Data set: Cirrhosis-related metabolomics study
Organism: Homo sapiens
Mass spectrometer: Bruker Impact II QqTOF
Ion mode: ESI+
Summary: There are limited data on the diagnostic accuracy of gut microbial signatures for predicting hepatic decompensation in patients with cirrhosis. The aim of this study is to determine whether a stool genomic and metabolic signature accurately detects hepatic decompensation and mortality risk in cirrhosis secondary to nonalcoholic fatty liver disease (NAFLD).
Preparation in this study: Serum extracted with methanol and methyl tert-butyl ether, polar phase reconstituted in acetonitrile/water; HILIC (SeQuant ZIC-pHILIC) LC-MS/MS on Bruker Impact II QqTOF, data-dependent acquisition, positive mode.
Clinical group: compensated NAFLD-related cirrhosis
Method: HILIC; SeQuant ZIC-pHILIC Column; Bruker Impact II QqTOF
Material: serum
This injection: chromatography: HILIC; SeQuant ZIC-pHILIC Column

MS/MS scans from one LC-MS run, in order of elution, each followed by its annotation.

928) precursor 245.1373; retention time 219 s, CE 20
81.0701	17	C6H9+ (C6H12O5 lost)
95.0859	38	C7H11+ (C5H10O5 lost)
105.0697	14	C8H9+ (C4H12O5 lost)
113.0595	18	C6H9O2+ (C6H12O3 lost)
123.0793	100	C8H11O+ (C4H10O4 lost)
141.0531	19	C7H9O3+ (C5H12O2 lost)
141.0894	15	C8H13O2+ (C4H8O3 lost)
151.0736	33	C9H11O2+ (C3H10O3 lost)
159.0636	13	C7H11O4+ (C5H10O lost)
169.0840	16	C9H13O3+ (C3H8O2 lost)
177.0891	38	C11H13O2+ (CH8O3 lost)
195.1001	19	C11H15O3+ (CH6O2 lost)
213.1109	16	C11H17O4+ (CH4O lost)
227.1270	14	C12H19O4+ (H2O lost)
Identity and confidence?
The ion is C12H21O5+. (p = 1.00)

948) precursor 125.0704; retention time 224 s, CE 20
83.0606	100	C4H7N2+ (C2H2O lost)
84.0445	53	C4H6NO+ (C2H3N lost)
125.0693	55	C6H9N2O+ precursor
Best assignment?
The ion is C6H9N2O+. (p = 0.99)

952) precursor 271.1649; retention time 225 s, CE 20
83.0608	12	C4H7N2+ (C9H16O4 lost)
84.0444	47	C4H6NO+ (C9H17NO3 lost)
97.1018	28	C7H13+ (C6H10N2O4 lost)
101.0712	22	C4H9N2O+ (C9H14O3 lost)
125.0957	22	C8H13O+ (C5H10N2O3 lost)
129.0645	21	C5H9N2O2+ (C8H14O2 lost)
130.0486	100	C5H8NO3+ (C8H15NO lost)
142.1214	10	C8H16NO+ (C5H7NO3 lost)
147.0749	39	C5H11N2O3+ (C8H12O lost)
Which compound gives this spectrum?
Ion C13H23N2O4+, likely [M+H]+ of C13H22N2O4; structure open. Likely class: Carboxylic acids and derivatives. (p = 0.93)

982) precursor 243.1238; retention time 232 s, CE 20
71.0489	11	C4H7O+ (C8H12O4 lost)
79.0543	21	C6H7+ (C6H12O5 lost)
81.0708	30	C6H9+ (C6H10O5 lost)
95.0858	58	C7H11+ (C5H8O5 lost)
105.0700	17	C8H9+ (C4H10O5 lost)
113.0595	16	C6H9O2+ (C6H10O3 lost)
123.0795	100	C8H11O+ (C4H8O4 lost)
141.0533	13	C7H9O3+ (C5H10O2 lost)
141.0889	15	C8H13O2+ (C4H6O3 lost)
151.0740	40	C9H11O2+ (C3H8O3 lost)
169.0851	21	C9H13O3+ (C3H6O2 lost)
187.0959	16	C9H15O4+ (C3H4O lost)
227.1272	24
What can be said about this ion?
The ion is C12H19O5+. (p = 0.99)

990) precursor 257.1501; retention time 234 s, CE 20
84.0443	35	C4H6NO+ (C8H15NO3 lost)
129.0635	28
130.0482	100	C5H8NO3+ (C7H13NO lost)
147.0755	42	C5H11N2O3+ (C7H10O lost)
Which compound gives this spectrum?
Ion C12H21N2O4+, likely [M+H]+ of C12H20N2O4; structure open. Likely class: Carboxylic acids and derivatives. (p = 0.94).
Candidates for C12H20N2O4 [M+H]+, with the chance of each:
N(2)-[(2E)-3-methylhex-2-enoyl]-glutamine, CCCC(C)=CC(=O)NC(CCC(N)=O)C(=O)O, p=0.15
5-amino-2-(hept-2-enoylamino)-5-oxopentanoic acid, CCCCC=CC(=O)NC(CCC(N)=O)C(=O)O (in silico), p=0.14
other, p=0.71

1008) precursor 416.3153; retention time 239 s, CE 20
76.0397	72	C2H6NO2+
119.0847	26	C9H11+
323.2744	33	C24H35+ (C2H7NO3 lost)
341.2865	38	C24H37O+ (C2H5NO2 lost)
416.3174	100	C26H42NO3+ precursor
What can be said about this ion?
Ion C26H42NO3+, likely [M+H]+ of C26H41NO3; structure open. Likely class: Steroids and steroid derivatives. (p = 1.00)

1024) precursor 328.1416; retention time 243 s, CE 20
71.0856	100	C5H11+
91.0538	9	C7H7+
99.0078	46	C4H3O3+
101.0246	17	C4H5O3+
113.1319	39	C8H17+
117.0177	9	C4H5O4+
180.9778	49
198.9882	57	C4H7O7S+ (C8H19N lost)
Which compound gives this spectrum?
Ion C12H26NO7S+, likely [M+NH4]+ of C12H22O7S; structure open. Likely class: Fatty Acyls. (p = 0.96).
Candidates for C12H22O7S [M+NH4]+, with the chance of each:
4-(2-ethylhexoxy)-4-oxo-2-sulfobutanoic acid, CCCCC(CC)COC(=O)CC(C(=O)O)S(=O)(=O)O, p=0.27
4-(2-ethylhexoxy)-4-oxo-3-sulfobutanoic acid, CCCCC(CC)COC(=O)C(CC(=O)O)S(=O)(=O)O, p=0.15
4-octoxy-4-oxo-3-sulfobutanoic acid, CCCCCCCCOC(=O)C(CC(=O)O)S(=O)(=O)O, p=0.05
4-octoxy-4-oxo-2-sulfobutanoic acid, CCCCCCCCOC(=O)CC(C(=O)O)S(=O)(=O)O, p=0.04
other, p=0.49

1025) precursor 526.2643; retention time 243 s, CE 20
141.0164	4
159.0271	3
191.1050	2
205.1225	4	C13H17O2+
245.1541	2
287.2010	47	C19H27O2+
288.2046	9
333.2086	3
367.1391	3
463.2342	100	C25H35O8+ (CH5NO2 lost)
464.2365	27
465.2416	5
526.2678	13	C26H40NO10+ precursor
Identity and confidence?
Ion C26H40NO10+, likely [M+NH4]+ of C26H36O10; structure open. Likely class: Prenol lipids. (p = 0.92)

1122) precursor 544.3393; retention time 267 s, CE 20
86.0968	3	C5H12N+
104.1076	49	C5H14NO+
105.1108	2
124.9985	1
184.0715	65	C5H15NO4P+
185.0747	3
258.1107	2
526.3300	4	C28H49NO6P+ (H2O lost)
527.3290	2
528.3515	1
542.3253	3
544.3405	100	C28H51NO7P+ precursor
Identity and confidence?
Lipid LPC 20:4 (C28H50NO7P, [M+H]+); chains and positions are not fixed. (p = 0.91)

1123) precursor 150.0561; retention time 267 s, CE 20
80.0493	2
86.0602	100	C4H8NO+ (CH4OS lost)
87.0637	6
90.0373	4
92.0495	5
108.0452	5
136.0379	12
Which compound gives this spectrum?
Ion C5H12NO2S+, likely [M+H]+ of C5H11NO2S; structure open. (p = 0.98)

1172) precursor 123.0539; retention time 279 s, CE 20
78.0338	17	C5H4N+ (CH3NO lost)
80.0500	66	C5H6N+ (HNCO lost)
84.0443	19	C4H6NO+ (C2HN lost)
96.0447	18	C5H6NO+ (HCN lost)
123.0551	100	C6H7N2O+ precursor
Annotation?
The ion is C6H7N2O+. (p = 0.92).
Candidates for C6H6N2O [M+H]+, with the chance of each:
Nicotinamide, NC(=O)c1cccnc1, p=0.16
Isonicotinamide, NC(=O)c1ccncc1, p=0.06
other, p=0.78

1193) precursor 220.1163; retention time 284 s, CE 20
79.0551	28	C6H7+ (C3H11NO5 lost)
85.0291	61	C4H5O2+ (C5H13NO3 lost)
93.0704	46	C7H9+ (C2H9NO5 lost)
97.0653	12	C6H9O+ (C3H9NO4 lost)
107.0495	33	C7H7O+ (C2H11NO4 lost)
111.0803	15	C7H11O+ (C2H7NO4 lost)
121.0640	98	C8H9O+ (CH9NO4 lost)
125.0589	13	C7H9O2+ (C2H9NO3 lost)
139.0737	75	C8H11O2+ (CH7NO3 lost)
149.0585	78	C9H9O2+ (H9NO3 lost)
167.0690	60	C9H11O3+ (2 H2O + NH3 lost)
185.0790	100	C9H13O4+ (H2O + NH3 lost)
186.0825	10
203.0913	32	C9H15O5+ (NH3 lost)
What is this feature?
Ion C9H18NO5+, likely [M+NH4]+ of C9H14O5; structure open. (p = 0.99)

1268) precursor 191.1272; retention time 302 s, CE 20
67.0549	16	C5H7+ (C4H12O4 lost)
71.0493	21	C4H7O+ (C5H12O3 lost)
93.0707	21	C7H9+ (C2H10O4 lost)
95.0856	100	C7H11+ (C2H8O4 lost)
109.1016	25	C8H13+ (CH6O4 lost)
119.0856	18	C9H11+ (H8O4 lost)
137.0948	50	C9H13O+ (3 H2O lost)
Annotation?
Ion C9H19O4+, likely [M+H]+ of C9H18O4; structure open. (p = 0.96).
Candidates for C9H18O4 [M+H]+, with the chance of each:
3,8-dihydroxynonanoic acid, CC(O)CCCCC(O)CC(=O)O, p=0.08
3,9-dihydroxynonanoic acid, O=C(O)CC(O)CCCCCCO, p=0.03
other, p=0.89

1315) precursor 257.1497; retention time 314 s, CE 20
83.0861	27	C6H11+ (C6H10N2O4 lost)
84.0448	31	C4H6NO+ (C8H15NO3 lost)
111.0795	12	C7H11O+ (C5H10N2O3 lost)
129.0662	13	C5H9N2O2+ (C7H12O2 lost)
130.0487	100	C5H8NO3+ (C7H13NO lost)
147.0747	30	C5H11N2O3+ (C7H10O lost)
257.1503	13	C12H21N2O4+ precursor
Which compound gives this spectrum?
Ion C12H21N2O4+, likely [M+H]+ of C12H20N2O4; structure open. Likely class: Carboxylic acids and derivatives. (p = 0.96).
Candidates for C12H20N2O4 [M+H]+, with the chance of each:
N(2)-[(2E)-3-methylhex-2-enoyl]-glutamine, CCCC(C)=CC(=O)NC(CCC(N)=O)C(=O)O, p=0.15
5-amino-2-(hept-2-enoylamino)-5-oxopentanoic acid, CCCCC=CC(=O)NC(CCC(N)=O)C(=O)O (in silico), p=0.14
other, p=0.71

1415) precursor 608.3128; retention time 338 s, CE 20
89.0600	23	C4H9O2+
90.0630	2
133.0844	39	C6H13O3+
134.0876	3
177.1105	17	C8H17O4+
178.1135	2
221.1380	6	C10H21O5+
327.2021	3
371.2307	3
415.2552	81	C18H39O10+ (C6H11NO6 lost)
416.2595	18
417.2628	3
496.3419	2
608.3154	100	C24H50NO16+ precursor
Identity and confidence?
Ion C24H50NO16+, likely [M+NH4]+ of C24H46O16; structure open. Likely class: Organooxygen compounds. (p = 0.93).
Candidates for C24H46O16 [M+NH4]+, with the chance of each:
O=C(O)C1OC(OCCOCCOCCOCCOCCOCCOCCOCCOCCO)C(O)C(O)C1O (in silico), p=0.18
other, p=0.82

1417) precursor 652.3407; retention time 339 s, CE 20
89.0601	29	C4H9O2+
103.0759	7	C5H11O2+
133.0846	33	C6H13O3+
134.0883	5
147.0987	8
177.1100	15	C8H17O4+
184.0712	6
221.1360	6	C10H21O5+
265.1657	6	C12H25O6+
459.2805	84	C20H43O11+ (C6H11NO6 lost)
460.2869	19
650.4362	7
652.3405	100	C26H54NO17+ precursor
Best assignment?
Ion C26H54NO17+, likely [M+NH4]+ of C26H50O17; structure open. (p = 0.91).
Candidates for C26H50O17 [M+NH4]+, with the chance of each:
O=C(O)C1OC(OCCOCCOCCOCCOCCOCCOCCOCCOCCOCCO)C(O)C(O)C1O (in silico), p=0.18
other, p=0.82

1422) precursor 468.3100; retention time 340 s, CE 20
104.1077	55	C5H14NO+
184.0717	65	C5H15NO4P+
185.0753	5
337.2546	17
338.2586	5
412.2870	40
413.2895	17
414.3002	9	C19H45NO6P+ (C3H2O lost)
430.2968	26	C19H45NO7P+ (C3H2 lost)
431.2994	10
448.3073	10
450.2987	7	C22H45NO6P+ (H2O lost)
466.3200	9
468.3095	100	C22H47NO7P+ precursor
Best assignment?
The ion is C22H47NO7P+. Likely class: Glycerophospholipids. (p = 0.96)

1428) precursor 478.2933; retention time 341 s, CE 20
104.1075	62	C5H14NO+
173.0188	7	C3H10O6P+
184.0714	43	C5H15NO4P+
216.0606	8	C5H15NO6P+
306.2795	7	C20H36NO+ (C3H9O6P lost)
337.2748	92	C21H37O3+ (C2H8NO4P lost)
338.2792	29
339.2909	47	C21H39O3+ (C2H6NO4P lost)
340.2937	11
341.3046	12	C21H41O3+ (C2H4NO4P lost)
361.2751	7
460.2836	17	C23H43NO6P+ (H2O lost)
462.2973	8
478.2943	100	C23H45NO7P+ precursor
What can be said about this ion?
The ion is C23H45NO7P+. Likely class: Glycerophospholipids. (p = 1.00)

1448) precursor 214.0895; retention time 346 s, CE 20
108.0819	2
120.0807	3
121.0885	14
122.0955	7	C8H12N+ (C2H4O2S lost)
136.0743	72	C8H10NO+ (C2H6OS lost)
137.0780	6
150.0889	8
151.0977	100
152.1004	10
Annotation?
Ion C10H16NO2S+, likely [M+H]+ of C10H15NO2S; structure open. Likely class: Pyridines and derivatives. (p = 0.97).
Candidates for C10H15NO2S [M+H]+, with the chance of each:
4-methoxy-3,5-dimethyl-2-(methylsulfinylmethyl)pyridine, COc1c(C)cnc(CS(C)=O)c1C, p=0.45
other, p=0.55

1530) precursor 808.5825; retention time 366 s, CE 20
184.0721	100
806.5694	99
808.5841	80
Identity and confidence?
The ion is C44H84NNaO8P+. Likely class: Glycerophospholipids. This ion alone may not settle the call. (p = 0.98)

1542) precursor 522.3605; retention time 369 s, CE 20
86.0967	3
104.1077	71	C5H14NO+
105.1111	3
124.9986	1
184.0719	100	C5H15NO4P+
185.0749	6
258.1104	2
502.3309	2
503.3370	1
504.3469	2
506.3607	1
520.3419	51
522.3569	39	C26H53NO7P+ precursor
What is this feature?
The ion is C26H53NO7P+. Likely class: Glycerophospholipids. (p = 1.00)

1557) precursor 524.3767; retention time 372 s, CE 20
86.0967	4
104.1075	77	C5H14NO+
105.1104	6
124.9990	1
184.0715	100	C5H15NO4P+
185.0747	7
186.0759	2
258.1098	2
504.3459	4
505.3519	2
506.3594	3
521.3451	4
522.3557	67
524.3722	71	C26H55NO7P+ precursor
Annotation?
The ion is C26H55NO7P+. Likely class: Glycerophospholipids. (p = 1.00)

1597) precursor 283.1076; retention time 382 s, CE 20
112.0508	20	C4H6N3O+ (C7H9NO4 lost)
151.0606	100	C6H7N4O+ (C5H8O4 lost)
152.0627	12
154.0594	26	C6H8N3O2+ (C5H7NO3 lost)
Best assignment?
Ion C11H15N4O5+, likely [M+H]+ of C11H14N4O5; structure open. (p = 0.97).
Candidates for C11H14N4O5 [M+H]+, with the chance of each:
6-O-methylinosine, COc1ncnc2c1ncn2C1OC(CO)C(O)C1O, p=0.10
1-Methylinosine, Cn1cnc2c(ncn2C2OC(CO)C(O)C2O)c1=O, p=0.09
other, p=0.81

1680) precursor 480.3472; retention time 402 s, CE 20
86.0965	8	C5H12N+
104.1076	100	C5H14NO+
184.0720	43	C5H15NO4P+
480.3458	43	C24H51NO6P+ precursor
What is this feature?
The ion is C24H51NO6P+. Likely class: Glycerophospholipids. (p = 1.00)

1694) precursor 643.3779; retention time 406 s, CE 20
414.3012	100	C26H40NO3+
415.3066	31
432.3104	76	C26H42NO4+
433.3141	26
450.3210	44	C26H44NO5+ (C6H11NO6 lost)
451.3248	18
608.3428	22	C32H50NO10+ (H2O + NH3 lost)
626.3506	58	C32H52NO11+ (NH3 lost)
627.3610	21
627.8994	25
628.4013	33
What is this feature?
Ion C32H55N2O11+, likely [M+NH4]+ of C32H51NO11; structure open. Likely class: Steroids and steroid derivatives. (p = 0.92).
Candidates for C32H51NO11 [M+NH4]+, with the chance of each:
Glycochenodeoxycholic acid 3-glucuronide, CC(CCC(=O)NCC(=O)O)C1CCC2C3C(O)CC4CC(OC5OC(C(=O)O)C(O)C(O)C5O)CCC4(C)C3CCC12C, p=0.50
CC(CCC(=O)NCC(=O)O)C1CCC2C3CCC4CC(OC5OC(C(=O)O)C(O)C(O)C5O)CCC4(C)C3CC(O)C12C (in silico), p=0.03
other, p=0.47

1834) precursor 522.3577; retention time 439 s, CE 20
86.0969	6	C5H12N+
104.1078	91	C5H14NO+
105.1115	4
124.9982	2
184.0718	100	C5H15NO4P+
185.0743	5
186.0762	1
258.1101	2
502.3296	3
503.3327	1
504.3470	3
506.3614	3
520.3417	79
522.3569	73	C26H53NO7P+ precursor
Annotation?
The ion is C26H53NO7P+. Likely class: Glycerophospholipids. (p = 1.00)

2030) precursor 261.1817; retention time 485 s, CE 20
118.0859	33	C5H12NO2+ (C7H13NO2 lost)
119.0897	2
144.1003	100	C7H14NO2+ (C5H11NO2 lost)
145.1036	8
261.1813	2	C12H25N2O4+ precursor
Annotation?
The ion is C12H25N2O4+. (p = 0.95)

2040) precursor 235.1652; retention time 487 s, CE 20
118.0857	100	C5H12NO2+ (C5H11NO2 lost)
119.0892	5
Annotation?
The ion is C10H23N2O4+. Likely class: Carboxylic acids and derivatives. (p = 0.97)

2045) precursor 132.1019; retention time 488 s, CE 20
84.0810	100	C5H10N+ (CH4O2 lost)
85.0840	14
130.0850	19
132.1005	14	C6H14NO2+ precursor
Annotation?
The ion is C6H14NO2+. (p = 0.94).
Candidates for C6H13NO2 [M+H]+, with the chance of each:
Leucine, CC(C)CC(N)C(=O)O, p=0.13
N-Methylvaline, CNC(C(=O)O)C(C)C, p=0.04
other, p=0.83

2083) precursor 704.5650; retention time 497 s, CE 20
184.0719	100	C5H15NO4P+
185.0753	9
702.5668	9
Which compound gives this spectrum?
Ion C39H79NO7P+, likely [M+H]+ of C39H78NO7P; structure open. Likely class: Glycerophospholipids. (p = 0.97)

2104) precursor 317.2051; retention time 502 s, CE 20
84.0812	100	C5H10N+
130.0861	13	C6H12NO2+ (C9H17NO3 lost)
254.1747	18	C14H24NO3+ (CH5NO2 lost)
315.2317	15
317.2082	55	C15H29N2O5+ precursor
Annotation?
Ion C15H29N2O5+, likely [M+H]+ of C15H28N2O5; structure open. Likely class: Carboxylic acids and derivatives. (p = 0.98).
Candidates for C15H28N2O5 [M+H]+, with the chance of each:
9-[[(5S)-5-amino-5-carboxypentyl]amino]-9-oxononanoic acid, NC(CCCCNC(=O)CCCCCCCC(=O)O)C(=O)O, p=0.34
9-[[(1S)-5-amino-1-carboxypentyl]amino]-9-oxononanoic acid, NCCCCC(NC(=O)CCCCCCCC(=O)O)C(=O)O (in silico), p=0.13
other, p=0.53

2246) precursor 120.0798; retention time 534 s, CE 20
65.0379	3	C5H5+ (C3H5N lost)
77.0387	16	C6H5+ (C2H5N lost)
91.0548	18	C7H7+ (CH3N lost)
93.0704	11	C7H9+ (HCN lost)
94.0735	2
95.0488	9
102.0465	1
103.0549	69	C8H7+ (NH3 lost)
104.0590	6
105.0451	22
106.0488	1
118.0639	4
118.0846	5
120.0801	100	C8H10N+ precursor
Identity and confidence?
The ion is C8H10N+. Possibly formed in the source. (p = 1.00)

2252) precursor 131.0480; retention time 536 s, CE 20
77.0387	22	C6H5+ (C3H2O lost)
95.0496	19
103.0547	100	C8H7+ (CO lost)
105.0458	20
Annotation?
The ion is C9H7O+. (p = 1.00)
